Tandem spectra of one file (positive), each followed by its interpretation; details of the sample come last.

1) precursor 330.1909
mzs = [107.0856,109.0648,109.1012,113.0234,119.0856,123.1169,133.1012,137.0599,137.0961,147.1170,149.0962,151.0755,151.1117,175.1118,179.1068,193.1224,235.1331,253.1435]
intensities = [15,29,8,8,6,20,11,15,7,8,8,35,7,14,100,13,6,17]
label = ["C8H11+","C7H9O+","C8H13+","C5H5O3+","C9H11+","C9H15+","C10H13+","C8H9O2+","C9H13O+","C11H15+","C10H13O+","C9H11O2+","C10H15O+","C12H15O+","C11H15O2+","C12H17O2+","C14H19O3+ loss of C2H9NO3","C14H21O4+ loss of C2H7NO2"]
Which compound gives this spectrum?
Ion C16H28NO6+, likely [M+NH4]+ of C16H24O6; structure open. Estimated probability 0.96. Eluted at 5.7 min.

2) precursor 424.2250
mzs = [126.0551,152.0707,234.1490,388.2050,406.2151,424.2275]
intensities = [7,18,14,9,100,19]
label = ["C6H8NO2+","C8H10NO2+","C14H20NO2+","C23H31ClNO2+ loss of 2 H2O","C23H33ClNO3+ loss of H2O","precursor"]
What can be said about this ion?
Ion C23H35ClNO4+, likely [M+H]+ of C23H34ClNO4; structure open. Estimated probability 0.91. Eluted at 5.7 min.

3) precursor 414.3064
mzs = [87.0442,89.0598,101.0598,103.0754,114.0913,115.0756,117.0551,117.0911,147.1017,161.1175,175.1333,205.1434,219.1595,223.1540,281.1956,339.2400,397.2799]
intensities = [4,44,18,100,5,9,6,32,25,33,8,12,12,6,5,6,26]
label = ["C4H7O2+","C4H9O2+","C5H9O2+","C5H11O2+","","C6H11O2+","C5H9O3+","C6H13O2+","C7H15O3+","C8H17O3+","C9H19O3+","C10H21O4+","C11H23O4+","C10H23O5+","C13H29O6+","","C19H41O8+ loss of NH3"]
What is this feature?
Ion C19H44NO8+, likely [M+NH4]+ of C19H40O8; structure open. Estimated probability 0.93. Eluted at 5.7 min.

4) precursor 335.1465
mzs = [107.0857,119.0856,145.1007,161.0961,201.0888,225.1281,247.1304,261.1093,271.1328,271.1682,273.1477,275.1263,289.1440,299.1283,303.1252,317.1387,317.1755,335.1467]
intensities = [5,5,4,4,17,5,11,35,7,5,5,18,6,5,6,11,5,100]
label = ["C8H11+","C9H11+","C11H13+","C11H13O+","C11H14NaO2+","","C13H20NaO3+ loss of C3H4O3","C13H18NaO4+ loss of C3H6O2","","","C15H22NaO3+ loss of CH2O3","C14H20NaO4+ loss of C2H4O2","","","","","","precursor"]
Best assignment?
The ion is C16H24NaO6+. Estimated probability 0.93. Eluted at 5.7 min.

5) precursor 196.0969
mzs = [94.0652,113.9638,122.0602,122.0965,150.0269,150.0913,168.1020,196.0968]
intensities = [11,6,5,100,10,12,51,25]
label = ["C6H8N+","","C7H8NO+ loss of C3H6O2","C8H12N+ loss of C2H2O3","","C9H12NO+ loss of CH2O2","C9H14NO2+ loss of CO","precursor"]
What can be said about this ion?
Ion C10H14NO3+, likely [M+H]+ of C10H13NO3; structure open. Estimated probability 0.87. Eluted at 5.8 min.

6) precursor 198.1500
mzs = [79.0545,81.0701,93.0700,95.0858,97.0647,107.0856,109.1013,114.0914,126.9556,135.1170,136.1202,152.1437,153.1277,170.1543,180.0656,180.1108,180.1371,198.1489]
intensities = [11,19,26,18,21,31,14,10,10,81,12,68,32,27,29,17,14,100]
label = ["C6H7+","C6H9+","C7H9+","C7H11+","C6H9O+","C8H11+ loss of C3H9NO2","C8H13+ loss of C3H7NO2","C6H12NO+ loss of C5H8O","","C10H15+ loss of CH5NO2","","C10H18N+ loss of CH2O2","C10H17O+ loss of CH3NO","C10H20NO+ loss of CO","","","","precursor"]
What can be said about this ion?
The ion is C11H20NO2+. Estimated probability 1.00. Eluted at 5.8 min.
Possible structures for C11H19NO2 [M+H]+ (probability): azacyclododecane-2,12-dione, O=C1CCCCCCCCCC(=O)N1 (0.11); something else (0.89)

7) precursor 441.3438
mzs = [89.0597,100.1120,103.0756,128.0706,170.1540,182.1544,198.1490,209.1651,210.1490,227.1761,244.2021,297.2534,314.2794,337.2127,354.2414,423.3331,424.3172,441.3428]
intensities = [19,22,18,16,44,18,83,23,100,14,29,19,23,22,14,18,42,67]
label = ["","C6H14N+","C5H11O2+","C6H10NO2+","C10H20NO+","C11H20NO+","C11H20NO2+","C12H21N2O+","C12H20NO2+","C12H23N2O2+","C12H26N3O2+","C17H33N2O2+","C17H36N3O2+","","","C23H43N4O3+ loss of H2O","C23H42N3O4+ loss of NH3","precursor"]
Which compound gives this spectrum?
Ion C23H45N4O4+, likely [M+H]+ of C23H44N4O4; structure open. Estimated probability 0.97. Eluted at 5.8 min.

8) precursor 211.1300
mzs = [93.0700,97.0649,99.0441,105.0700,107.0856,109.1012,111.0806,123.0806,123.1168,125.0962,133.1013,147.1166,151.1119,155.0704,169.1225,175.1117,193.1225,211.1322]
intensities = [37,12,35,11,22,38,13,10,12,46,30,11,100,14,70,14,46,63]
label = ["C7H9+","C6H9O+","C5H7O2+","C8H9+","C8H11+","C8H13+","C7H11O+","C8H11O+ loss of C4H8O2","C9H15+ loss of C3H4O3","C8H13O+ loss of C4H6O2","C10H13+ loss of C2H6O3","C11H15+ loss of CH2O2 + H2O","C10H15O+ loss of C2H4O2","C8H11O3+ loss of C4H8","C10H17O2+ loss of C2H2O","C12H15O+ loss of 2 H2O","C12H17O2+ loss of H2O","precursor"]
What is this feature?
The ion is C12H19O3+. Estimated probability 0.92. Eluted at 5.9 min.

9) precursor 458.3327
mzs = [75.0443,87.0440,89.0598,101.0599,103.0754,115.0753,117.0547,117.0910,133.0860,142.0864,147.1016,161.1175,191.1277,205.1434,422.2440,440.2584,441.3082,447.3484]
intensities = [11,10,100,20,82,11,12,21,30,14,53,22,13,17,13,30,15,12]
label = ["C3H7O2+","C4H7O2+","C4H9O2+","C5H9O2+","C5H11O2+","C6H11O2+","C5H9O3+","C6H13O2+","C6H13O3+","","C7H15O3+","C8H17O3+","C9H19O4+","C10H21O4+","","","C21H45O9+ loss of NH3",""]
What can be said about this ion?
Ion C21H48NO9+, likely [M+NH4]+ of C21H44O9; structure open. Estimated probability 0.91. Eluted at 6.0 min.

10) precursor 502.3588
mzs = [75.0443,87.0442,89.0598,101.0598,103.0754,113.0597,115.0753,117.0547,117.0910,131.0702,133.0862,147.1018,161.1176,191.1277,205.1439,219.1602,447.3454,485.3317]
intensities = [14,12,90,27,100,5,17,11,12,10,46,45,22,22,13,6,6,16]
label = ["C3H7O2+","C4H7O2+","C4H9O2+","C5H9O2+","C5H11O2+","C6H9O2+","C6H11O2+","C5H9O3+","C6H13O2+","C6H11O3+","C6H13O3+","C7H15O3+","C8H17O3+","C9H19O4+","C10H21O4+","C11H23O4+","","C23H49O10+ loss of NH3"]
Which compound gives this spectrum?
Ion C23H52NO10+, likely [M+NH4]+ of C23H48O10; structure open. Estimated probability 0.98. Eluted at 6.0 min.

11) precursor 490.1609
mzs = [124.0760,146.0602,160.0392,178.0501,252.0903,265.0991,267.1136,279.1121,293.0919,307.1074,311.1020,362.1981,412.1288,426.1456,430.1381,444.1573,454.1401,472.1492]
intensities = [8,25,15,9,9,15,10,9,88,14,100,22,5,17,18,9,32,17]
label = ["C7H10NO+","C9H8NO+","C9H6NO2+","C9H8NO3+","","","C16H15N2O2+","C17H15N2O2+","C17H13N2O3+","C18H15N2O3+","C17H15N2O4+","","C24H18N3O4+ loss of C2H6O3","C25H20N3O4+ loss of CH2O2 + H2O","","C25H22N3O5+ loss of CH2O2","C26H20N3O5+ loss of 2 H2O","C26H22N3O6+ loss of H2O"]
What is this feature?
Ion C26H24N3O7+, likely [M+H]+ of C26H23N3O7; structure open. Class: Benzene and substituted derivatives. Estimated probability 0.96. Eluted at 6.0 min.

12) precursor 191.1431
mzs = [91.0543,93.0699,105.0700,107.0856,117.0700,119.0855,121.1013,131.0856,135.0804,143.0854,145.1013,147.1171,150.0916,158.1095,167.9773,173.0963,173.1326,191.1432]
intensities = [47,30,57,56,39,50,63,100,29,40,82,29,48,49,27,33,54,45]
label = ["C7H7+","C7H9+ loss of C6H10O","C8H9+ loss of C5H10O","C8H11+ loss of C5H8O","C9H9+ loss of C4H10O","C9H11+ loss of C4H8O","C9H13+ loss of C4H6O","C10H11+ loss of C3H8O","C9H11O+ loss of C4H8","C11H11+ loss of C2H8O","C11H13+ loss of C2H6O","C11H15+ loss of C2H4O","","C12H14+•","","","C13H17+ loss of H2O","precursor"]
Which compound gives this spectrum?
The ion is C13H19O+. Estimated probability 1.00. Eluted at 6.0 min.

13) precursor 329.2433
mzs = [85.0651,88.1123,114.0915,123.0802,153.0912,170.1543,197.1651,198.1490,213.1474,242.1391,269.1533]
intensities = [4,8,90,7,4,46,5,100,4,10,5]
label = ["C5H9O+","C5H14N+","C6H12NO+","C8H11O+","C9H13O2+","C10H20NO+","C11H21N2O+","C11H20NO2+","","C12H20NO4+ loss of C5H13N",""]
What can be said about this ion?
Ion C17H33N2O4+, likely [M+H]+ of C17H32N2O4; structure open. Estimated probability 0.97. Eluted at 6.1 min.
Possible structures for C17H32N2O4 [M+H]+ (probability): CCCCCNC(=O)CCCCC(=O)NCCCCCC(=O)O (in silico) (0.21); something else (0.79)

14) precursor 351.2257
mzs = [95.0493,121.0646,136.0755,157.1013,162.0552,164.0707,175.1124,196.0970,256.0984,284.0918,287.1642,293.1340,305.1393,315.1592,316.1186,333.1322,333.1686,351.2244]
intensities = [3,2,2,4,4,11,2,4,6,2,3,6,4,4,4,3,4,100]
label = ["C6H7O+","C8H9O+","C8H10NO+","C12H13+","C9H8NO2+","C9H10NO2+","C12H15O+","C10H14NO3+","","","","","","","","","","precursor"]
What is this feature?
Ion C17H32N2NaO4+, likely [M+Na]+ of C17H32N2O4; structure open. Another ion of the same compound would help confirm this. Estimated probability 0.93. Eluted at 6.1 min.

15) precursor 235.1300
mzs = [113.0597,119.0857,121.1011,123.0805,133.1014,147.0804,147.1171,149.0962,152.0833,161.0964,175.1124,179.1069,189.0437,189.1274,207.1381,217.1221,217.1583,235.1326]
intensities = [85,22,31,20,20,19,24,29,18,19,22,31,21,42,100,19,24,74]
label = ["C6H9O2+","C9H11+","C9H13+","C8H11O+","C10H13+","C10H11O+ loss of C4H8O2","C11H15+ loss of C3H4O3","C10H13O+ loss of C4H6O2","C9H12O2+•","C11H13O+ loss of C3H6O2","C12H15O+ loss of C2H4O2","C11H15O2+ loss of C3H4O","","C13H17O+ loss of CH2O2","C13H19O2+ loss of CO","C14H17O2+ loss of H2O","","precursor"]
Identity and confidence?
The ion is C14H19O3+. Estimated probability 0.92. Eluted at 6.1 min.

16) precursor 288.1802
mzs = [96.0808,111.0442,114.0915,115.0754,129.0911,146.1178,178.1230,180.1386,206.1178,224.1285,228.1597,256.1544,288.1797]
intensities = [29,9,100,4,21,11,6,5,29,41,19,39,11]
label = ["C6H10N+","C6H7O2+","C6H12NO+","C6H11O2+","C7H13O2+","C7H16NO2+","C11H16NO+","C11H18NO+","C12H16NO2+ loss of C2H10O3","C12H18NO3+ loss of C2H8O2","C12H22NO3+ loss of C2H4O2","C13H22NO4+ loss of CH4O","precursor"]
Identity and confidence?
Ion C14H26NO5+, likely [M+H]+ of C14H25NO5; structure open. Class: Fatty Acyls. Estimated probability 1.00. Eluted at 6.1 min.
Possible structures for C14H25NO5 [M+H]+ (probability): COC(=O)CCCCCNC(=O)CCCCCC(=O)O (in silico) (0.10); COC(=O)CCCCCNC(=O)CCCCC(=O)OC (in silico) (0.05); something else (0.85)

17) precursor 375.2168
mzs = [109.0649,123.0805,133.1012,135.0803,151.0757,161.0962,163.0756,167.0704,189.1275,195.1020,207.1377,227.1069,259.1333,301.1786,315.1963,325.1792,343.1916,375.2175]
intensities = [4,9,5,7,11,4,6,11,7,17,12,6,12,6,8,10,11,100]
label = ["C7H9O+","C8H11O+","C10H13+","C9H11O+","C9H11O2+","C11H13O+","C10H11O2+","C9H11O3+","C13H17O+","C11H15O3+","C13H19O2+","C15H15O2+","C16H19O3+","","C20H27O3+ loss of C2H4O2","C21H25O3+ loss of CH6O2","C21H27O4+ loss of CH4O","precursor"]
Best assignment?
The ion is C22H31O5+. Class: Prenol lipids. Estimated probability 1.00. Eluted at 6.1 min.

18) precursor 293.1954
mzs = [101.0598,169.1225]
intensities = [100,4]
label = ["C5H9O2+",""]
Annotation?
Ion C14H29O6+, likely [M+H]+ of C14H28O6; structure open. Estimated probability 0.95. Eluted at 6.2 min.
Possible structures for C14H28O6 [M+H]+ (probability): CCC(=O)OCCOCCOCCOCCOC(C)C (in silico) (0.05); CC(=O)OCC(C)OCC(C)OCC(C)OCC(C)O (in silico) (0.04); CC(=O)OC(C)COC(C)COC(C)COC(C)CO (in silico) (0.03); something else (0.88)

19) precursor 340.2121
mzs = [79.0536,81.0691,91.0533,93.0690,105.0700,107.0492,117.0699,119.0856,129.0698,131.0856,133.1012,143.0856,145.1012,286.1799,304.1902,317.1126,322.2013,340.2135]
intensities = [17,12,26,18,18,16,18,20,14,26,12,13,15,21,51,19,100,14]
label = ["C6H7+","C6H9+","","","C8H9+","C7H7O+","C9H9+","C9H11+","C10H9+","C10H11+","C10H13+","C11H11+","C11H13+","C18H24NO2+ loss of 3 H2O","C18H26NO3+ loss of 2 H2O","","C18H28NO4+ loss of H2O","precursor"]
Annotation?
The ion is C18H30NO5+. Estimated probability 1.00. Eluted at 6.2 min.

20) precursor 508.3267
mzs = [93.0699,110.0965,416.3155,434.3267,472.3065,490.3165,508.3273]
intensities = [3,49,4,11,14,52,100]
label = ["C7H9+","C7H12N+","C26H42NO3+ loss of C2H4O4","C26H44NO4+ loss of C2H2O3","C28H42NO5+ loss of 2 H2O","C28H44NO6+ loss of H2O","precursor"]
Which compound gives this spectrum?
The ion is C28H46NO7+. Estimated probability 1.00. Eluted at 6.3 min.

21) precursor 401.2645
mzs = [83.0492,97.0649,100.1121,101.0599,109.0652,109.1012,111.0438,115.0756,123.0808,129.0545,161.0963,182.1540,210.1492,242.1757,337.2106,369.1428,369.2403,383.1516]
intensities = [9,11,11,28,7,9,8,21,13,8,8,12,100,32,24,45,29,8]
label = ["C5H7O+","C6H9O+","C6H14N+","C5H9O2+","C7H9O+","C8H13+","C6H7O2+","C6H11O2+","C8H11O+","C6H9O3+","C11H13O+","C11H20NO+","C12H20NO2+","C13H24NO3+","","","C19H33N2O5+ loss of CH4O",""]
Annotation?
Ion C20H37N2O6+, likely [M+H]+ of C20H36N2O6; structure open. Estimated probability 0.90. Eluted at 6.3 min.
Possible structures for C20H36N2O6 [M+H]+ (probability): COC(=O)CCCCC(=O)NCCCCCCNC(=O)CCCCC(=O)OC (0.24); O=C(O)CCCCCC(=O)NCCCCCCNC(=O)CCCCCC(=O)O (0.03); something else (0.73)

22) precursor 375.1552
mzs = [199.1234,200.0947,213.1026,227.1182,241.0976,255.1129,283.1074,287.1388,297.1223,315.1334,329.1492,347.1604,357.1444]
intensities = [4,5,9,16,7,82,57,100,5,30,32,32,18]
label = ["C13H15N2+","","C13H13N2O+","C14H15N2O+","C14H13N2O2+","C15H15N2O2+","C16H15N2O3+ loss of C3H8O3","C16H19N2O3+ loss of C3H4O3","C17H17N2O3+ loss of C2H6O3","C17H19N2O4+ loss of C2H4O2","C18H21N2O4+ loss of CH2O2","C18H23N2O5+ loss of CO","C19H21N2O5+ loss of H2O"]
Identity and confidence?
Ion C19H23N2O6+, likely [M+H]+ of C19H22N2O6; structure open. Estimated probability 0.91. Eluted at 6.3 min.
Possible structures for C19H22N2O6 [M+H]+ (probability): COC(=O)CCc1c(C=O)[nH]c(C=C2NC(=O)C(CCC(=O)O)=C2C)c1C (in silico) (0.08); Cc1c(C=O)[nH]c(Cc2[nH]c(C=O)c(C)c2CCC(=O)O)c1CCC(=O)O (0.04); COC(=O)CCc1c(C=C2NC(=O)C(C)=C2CCC(=O)O)[nH]c(C=O)c1C (in silico) (0.03); COC(=O)CCC1=C(C)C(=O)NC1=Cc1[nH]c(C=O)c(C)c1CCC(=O)O (in silico) (0.03); something else (0.82)

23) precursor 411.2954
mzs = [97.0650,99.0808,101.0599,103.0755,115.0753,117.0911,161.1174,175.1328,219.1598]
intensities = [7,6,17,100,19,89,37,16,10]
label = ["C6H9O+","C6H11O+","C5H9O2+","C5H11O2+","C6H11O2+","C6H13O2+","C8H17O3+","C9H19O3+","C11H23O4+"]
Annotation?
Ion C20H43O8+, likely [M+H]+ of C20H42O8; structure open. Estimated probability 0.96. Eluted at 6.3 min.
Possible structures for C20H42O8 [M+H]+ (probability): CC(O)COC(C)COC(C)COC(C)COC(C)COC(C)COCCO (in silico) (0.06); CC(CO)OCC(C)OCC(C)OCC(C)OCC(C)OCC(C)OCCO (in silico) (0.05); CCOCC(O)COC(C)COC(C)COC(C)COC(C)COC(C)CO (0.03); something else (0.86)

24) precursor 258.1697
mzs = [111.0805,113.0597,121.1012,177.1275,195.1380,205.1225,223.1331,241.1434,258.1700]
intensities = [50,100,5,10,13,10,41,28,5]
label = ["C7H11O+","C6H9O2+","C9H13+","C12H17O+ loss of CH7NO3","C12H19O2+ loss of CH5NO2","C13H17O2+ loss of 2 H2O + NH3","C13H19O3+ loss of H2O + NH3","C13H21O4+ loss of NH3","precursor"]
Annotation?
The ion is C13H24NO4+. Class: Lactones. Estimated probability 1.00. Eluted at 6.4 min.

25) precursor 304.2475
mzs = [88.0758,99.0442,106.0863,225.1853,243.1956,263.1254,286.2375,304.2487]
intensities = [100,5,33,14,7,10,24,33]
label = ["C4H10NO+","C5H7O2+","C4H12NO2+","C14H25O2+ loss of C2H9NO2","C14H27O3+ loss of C2H7NO","","C16H32NO3+ loss of H2O","precursor"]
What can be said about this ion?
Ion C16H34NO4+, likely [M+H]+ of C16H33NO4; structure open. Class: Fatty Acyls. Estimated probability 0.97. Eluted at 6.4 min.
Possible structures for C16H33NO4 [M+H]+ (probability): O=C(CCCCCCCCCCCO)N(CCO)CCO (in silico) (0.11); O=C(CCCCCCCCCCCO)OCCNCCO (in silico) (0.03); something else (0.86)

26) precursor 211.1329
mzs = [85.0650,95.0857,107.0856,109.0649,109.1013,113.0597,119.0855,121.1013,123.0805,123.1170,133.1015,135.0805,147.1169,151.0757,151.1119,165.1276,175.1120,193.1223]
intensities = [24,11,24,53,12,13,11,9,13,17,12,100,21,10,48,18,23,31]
label = ["C5H9O+","C7H11+","C8H11+","C7H9O+","C8H13+","","C9H11+ loss of C3H8O3","C9H13+ loss of C3H6O3","C8H11O+ loss of C4H8O2","C9H15+ loss of C3H4O3","C10H13+ loss of C2H6O3","C9H11O+ loss of C3H8O2","C11H15+ loss of CH2O2 + H2O","C9H11O2+ loss of C3H8O","C10H15O+ loss of C2H4O2","C11H17O+ loss of CH2O2","C12H15O+ loss of 2 H2O","C12H17O2+ loss of H2O"]
Best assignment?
Level 3: related to the [M+H]+ ion of Methyl jasmonate, CCC=CCC1C(=O)CCC1CC(=O)OC, with -CH2 (-14.0157 Da). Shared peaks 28, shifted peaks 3. Ion C12H19O3+, neutral C12H18O3. The scaffold is a hypothesis. Eluted at 6.4 min.

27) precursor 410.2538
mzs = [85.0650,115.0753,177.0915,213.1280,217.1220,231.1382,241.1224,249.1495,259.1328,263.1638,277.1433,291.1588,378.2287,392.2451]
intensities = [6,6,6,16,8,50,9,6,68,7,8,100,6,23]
label = ["C5H9O+","C6H11O2+","C11H13O2+","C15H17O+","C14H17O2+","C15H19O2+","","C15H21O3+","","C16H23O3+","C16H21O4+","C17H23O4+","C21H32NO5+ loss of CH4O","C22H34NO5+ loss of H2O"]
Which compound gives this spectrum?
The ion is C22H36NO6+. Estimated probability 0.98. Eluted at 6.4 min.

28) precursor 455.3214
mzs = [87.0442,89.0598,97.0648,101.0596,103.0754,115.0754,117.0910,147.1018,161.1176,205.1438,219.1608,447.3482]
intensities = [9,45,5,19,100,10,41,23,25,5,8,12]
label = ["C4H7O2+","C4H9O2+","C6H9O+","C5H9O2+","C5H11O2+","C6H11O2+","C6H13O2+","C7H15O3+","C8H17O3+","C10H21O4+","",""]
Identity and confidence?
Ion C22H47O9+, likely [M+H]+ of C22H46O9; structure open. Estimated probability 0.97. Eluted at 6.5 min.
Possible structures for C22H46O9 [M+H]+ (probability): OCCCOCCCOCCCOCCCOCCCOCCCOCCOCCO (in silico) (0.06); CC(CO)OCC(C)OCC(C)OCC(C)OCC(C)OCC(C)OCCOCCO (in silico) (0.05); something else (0.89)

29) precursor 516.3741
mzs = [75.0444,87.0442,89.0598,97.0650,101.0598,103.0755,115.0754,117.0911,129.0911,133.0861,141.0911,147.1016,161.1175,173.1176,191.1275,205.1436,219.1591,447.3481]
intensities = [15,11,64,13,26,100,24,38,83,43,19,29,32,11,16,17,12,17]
label = ["C3H7O2+","C4H7O2+","C4H9O2+","C6H9O+","C5H9O2+","C5H11O2+","C6H11O2+","C6H13O2+","C7H13O2+","C6H13O3+","C8H13O2+","C7H15O3+","C8H17O3+","C9H17O3+","C9H19O4+","C10H21O4+","C11H23O4+",""]
What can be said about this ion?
Ion C24H54NO10+, likely [M+NH4]+ of C24H50O10; structure open. Class: Organooxygen compounds. Estimated probability 0.96. Eluted at 6.5 min.

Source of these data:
Organism or sample type: Pseudo-nitzschia hasleana
Acquired on: Q-Exactive
Study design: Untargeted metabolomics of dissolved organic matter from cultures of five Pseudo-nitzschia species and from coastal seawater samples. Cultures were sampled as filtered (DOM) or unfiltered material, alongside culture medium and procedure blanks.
Sample metadata: material: culture dissolved organic matter; extract: filtered (DOM)
Study: Pseudonitzschia Metabolomes
Accession: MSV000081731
